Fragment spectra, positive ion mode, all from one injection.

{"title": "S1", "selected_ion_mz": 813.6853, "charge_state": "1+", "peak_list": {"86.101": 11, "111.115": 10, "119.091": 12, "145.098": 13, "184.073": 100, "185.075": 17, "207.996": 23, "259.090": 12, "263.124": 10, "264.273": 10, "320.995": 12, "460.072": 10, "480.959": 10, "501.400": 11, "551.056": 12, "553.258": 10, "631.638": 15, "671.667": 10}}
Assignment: Level 3: SM 42:2;O2 | C47H93N2O6P | [M+H]+. Retention time: 509 s.
Fragment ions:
145.098 C6H13N2O2+
184.073 C5H15NO4P+
631.638 C43H83O2+

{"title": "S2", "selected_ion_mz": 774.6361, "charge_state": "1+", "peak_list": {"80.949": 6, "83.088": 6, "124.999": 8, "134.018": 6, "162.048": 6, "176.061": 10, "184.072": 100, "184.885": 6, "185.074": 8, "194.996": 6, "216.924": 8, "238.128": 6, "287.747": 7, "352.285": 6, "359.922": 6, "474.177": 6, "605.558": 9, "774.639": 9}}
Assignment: ether phosphatidylcholine; PC O-36:1; C44H88NO7P; [M+H]+. Sum composition; the individual chains are not resolved. Retention time: 549 s.
Fragment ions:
124.999 C2H6O4P+
184.072 C5H15NO4P+
352.285 C21H38NO3+
774.639 C44H89NO7P+ (precursor)

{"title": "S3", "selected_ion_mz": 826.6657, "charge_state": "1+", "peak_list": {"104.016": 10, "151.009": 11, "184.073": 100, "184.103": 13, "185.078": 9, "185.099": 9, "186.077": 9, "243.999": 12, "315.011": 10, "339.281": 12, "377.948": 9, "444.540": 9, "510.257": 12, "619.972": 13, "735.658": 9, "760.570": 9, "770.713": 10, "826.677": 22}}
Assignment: ether phosphatidylcholine; PC O-40:3; C48H92NO7P; [M+H]+. Sum composition; the individual chains are not resolved. Retention time: 450 s.
Fragment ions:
184.073 C5H15NO4P+
186.077 C8H12NO4+
826.677 C48H93NO7P+ (precursor)

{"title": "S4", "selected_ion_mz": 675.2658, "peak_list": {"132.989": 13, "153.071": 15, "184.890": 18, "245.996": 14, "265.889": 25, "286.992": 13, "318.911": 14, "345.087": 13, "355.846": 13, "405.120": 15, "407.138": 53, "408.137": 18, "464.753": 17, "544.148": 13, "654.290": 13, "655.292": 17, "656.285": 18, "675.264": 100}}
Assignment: No annotation. Retention time: 538 s.

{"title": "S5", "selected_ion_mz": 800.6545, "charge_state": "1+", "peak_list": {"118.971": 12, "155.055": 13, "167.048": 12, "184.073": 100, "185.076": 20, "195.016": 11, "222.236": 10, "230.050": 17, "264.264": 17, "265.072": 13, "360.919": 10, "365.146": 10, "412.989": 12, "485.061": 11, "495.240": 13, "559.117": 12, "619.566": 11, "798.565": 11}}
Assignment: [M+H]+ of PC O-38:2, C46H90NO7P (rule-based lipid annotation). Retention time: 477 s.
Fragment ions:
167.048 C12H7O+
184.073 C5H15NO4P+
619.566 C40H75O4+

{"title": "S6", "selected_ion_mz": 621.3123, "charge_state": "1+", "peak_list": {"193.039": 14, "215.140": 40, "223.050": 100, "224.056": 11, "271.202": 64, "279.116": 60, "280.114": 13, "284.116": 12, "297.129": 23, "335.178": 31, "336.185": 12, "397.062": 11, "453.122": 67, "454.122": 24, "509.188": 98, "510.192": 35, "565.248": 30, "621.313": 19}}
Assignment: Ion C33H51O7P2+, likely [M+H]+ of C33H50O7P2; structure open. (p = 0.96). Retention time: 565 s.
Fragment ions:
193.039 C3H15O5P2+
223.050 C4H17O6P2+
284.116 C14H21O4P+•
297.129 C22H17O+
336.185 C19H29O3P+•
397.062 C17H19O7P2+
453.122 C21H27O7P2+
509.188 C25H35O7P2+
565.248 C29H43O7P2+ loss of C4H8
621.313 C33H51O7P2+ (precursor)
Possible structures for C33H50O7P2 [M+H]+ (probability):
CC(C)(C)c1ccc(OP2OCC3(CO2)COP(=O)(Oc2ccc(C(C)(C)C)cc2C(C)(C)C)OC3)c(C(C)(C)C)c1, p=0.45
not listed, p=0.55

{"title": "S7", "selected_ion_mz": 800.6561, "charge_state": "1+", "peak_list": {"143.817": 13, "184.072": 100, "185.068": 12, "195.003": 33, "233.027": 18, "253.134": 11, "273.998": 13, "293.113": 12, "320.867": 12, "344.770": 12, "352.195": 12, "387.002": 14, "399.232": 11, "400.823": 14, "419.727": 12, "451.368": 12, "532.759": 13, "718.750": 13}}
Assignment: Level 3: PC O-38:2 | C46H90NO7P | [M+H]+. Retention time: 575 s.
Fragment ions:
185.068 C8H11NO4+•
293.113 C12H22O6P+

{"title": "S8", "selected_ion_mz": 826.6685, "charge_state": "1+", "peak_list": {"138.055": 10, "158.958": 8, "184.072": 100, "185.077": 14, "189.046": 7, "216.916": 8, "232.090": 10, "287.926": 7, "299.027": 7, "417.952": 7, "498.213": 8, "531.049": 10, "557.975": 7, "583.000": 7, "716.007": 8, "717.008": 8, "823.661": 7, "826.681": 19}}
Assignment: Level 3: PC O-40:3 | C48H92NO7P | [M+H]+. Retention time: 474 s.
Fragment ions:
138.055 C7H8NO2+
184.072 C5H15NO4P+

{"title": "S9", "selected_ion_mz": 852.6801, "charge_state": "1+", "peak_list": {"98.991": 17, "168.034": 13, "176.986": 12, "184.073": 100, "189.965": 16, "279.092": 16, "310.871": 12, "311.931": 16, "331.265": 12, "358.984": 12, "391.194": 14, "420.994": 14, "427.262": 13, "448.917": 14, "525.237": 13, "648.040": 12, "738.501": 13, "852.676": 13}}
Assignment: ether phosphatidylcholine; PC O-42:4; C50H94NO7P; [M+H]+. Retention time: 479 s.
Fragment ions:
184.073 C5H15NO4P+
189.965 C5H3O6P+•
331.265 C22H35O2+
852.676 C50H95NO7P+ (precursor)

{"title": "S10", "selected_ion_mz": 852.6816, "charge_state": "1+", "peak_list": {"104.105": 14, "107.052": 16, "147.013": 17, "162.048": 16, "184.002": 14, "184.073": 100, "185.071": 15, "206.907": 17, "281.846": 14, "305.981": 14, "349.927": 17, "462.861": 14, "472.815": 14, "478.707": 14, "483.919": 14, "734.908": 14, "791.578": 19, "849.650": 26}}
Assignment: Lipid: PC O-42:4 (C50H94NO7P, [M+H]+). Only the total of carbons and double bonds is known. Retention time: 575 s.
Fragment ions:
184.073 C5H15NO4P+

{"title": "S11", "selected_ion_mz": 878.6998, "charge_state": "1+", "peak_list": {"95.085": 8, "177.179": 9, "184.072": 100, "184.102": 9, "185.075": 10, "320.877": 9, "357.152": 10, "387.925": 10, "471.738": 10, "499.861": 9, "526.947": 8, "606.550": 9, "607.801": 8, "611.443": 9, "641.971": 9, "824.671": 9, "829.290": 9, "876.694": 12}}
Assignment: ether phosphatidylcholine; PC O-44:5; C52H96NO7P; [M+H]+. Retention time: 491 s.
Fragment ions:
95.085 C7H11+
184.072 C9H12O4+•
611.443 C35H64O6P+
824.671 C52H91NO4P+ loss of 3 H2O

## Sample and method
Organism or sample type: Homo sapiens
Instrument: maXis
This injection: material: mouth rinse; method: C18 reversed-phase, positive ESI, maXis qTOF
Study: Cross Sectional CF Sputum Samples
Repository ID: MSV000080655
